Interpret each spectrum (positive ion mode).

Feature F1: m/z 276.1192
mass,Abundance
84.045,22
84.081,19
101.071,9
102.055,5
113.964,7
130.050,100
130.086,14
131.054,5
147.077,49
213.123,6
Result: The ion is C10H18N3O6+. Likely class: Carboxylic acids and derivatives. It comes off at 12.9 min.
Peaks: 147.077 C5H11N2O3+; 130.086 C6H12NO2+; 130.050 C5H8NO3+; 102.055 C4H8NO2+; 101.071 C4H9N2O+; 84.081 C5H10N+; 84.045 C4H6NO+

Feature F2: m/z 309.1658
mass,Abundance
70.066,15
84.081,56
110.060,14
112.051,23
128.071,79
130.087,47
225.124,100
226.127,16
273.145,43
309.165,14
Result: Tentative: fructosyl-lysine (C12H24N2O7, [M+H]+), N(CCCCC(N)C(=O)O)CC(=O)C(O)C(O)C(O)CO, or a close isomer. Compound class: Carboxylic acids and derivatives. It comes off at 13.0 min.
Peaks: 309.165 C12H25N2O7+ (precursor); 273.145 C12H21N2O5+ (loss of 2 H2O); 225.124 C11H17N2O3+ (loss of CH8O4); 130.087 C6H12NO2+; 128.071 C6H10NO2+; 110.060 C6H8NO+; 84.081 C5H10N+

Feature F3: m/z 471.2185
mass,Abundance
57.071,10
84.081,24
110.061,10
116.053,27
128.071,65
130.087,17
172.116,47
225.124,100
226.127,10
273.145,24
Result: The ion is C18H35N2O12+. It comes off at 13.0 min.
Peaks: 273.145 C12H21N2O5+; 225.124 C11H17N2O3+; 130.087 C6H12NO2+; 128.071 C6H10NO2+; 110.061 C6H8NO+; 84.081 C5H10N+; 57.071 C4H9+

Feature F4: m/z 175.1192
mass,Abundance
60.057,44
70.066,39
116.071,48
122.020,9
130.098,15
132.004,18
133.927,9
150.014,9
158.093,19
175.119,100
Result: Ion C6H15N4O2+, likely [M+H]+ of C6H14N4O2; structure open. It comes off at 13.0 min.
Peaks: 175.119 C6H15N4O2+ (precursor); 158.093 C6H12N3O2+ (loss of NH3); 130.098 C5H12N3O+ (loss of CH3NO); 116.071 C5H10NO2+ (loss of CH5N3); 70.066 C4H8N+
Chance of each structure for C6H14N4O2 [M+H]+: Arginine, NC(N)=NCCCC(N)C(=O)O 0.33; not listed 0.67

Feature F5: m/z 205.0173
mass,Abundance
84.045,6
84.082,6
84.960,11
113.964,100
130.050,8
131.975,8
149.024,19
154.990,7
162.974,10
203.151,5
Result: Unassigned. It comes off at 13.1 min.

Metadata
Organism or sample type: Streptomyces nojiriensis
Mass spectrometer: Q Exactive HF
Preparation in this study: Culture extract analysed by LC-MS/MS on a Q Exactive HF; HPLC with UV detection at 310 and 420 nm; molecular networking on GNPS.
Genome: CP071139
Genotype: wild type
Material: culture extract
Strain: JCM 3382
Study: LC-MS/MS analaysis of Streptomyces nojiriensis JCM 3382 for secondary metabolite screening
Tags: Streptomyces nojiriensis JCM 3382, antibiotics, nojirimycin, biosynthetic gene cluster, secondary metabolism, comparative genomics
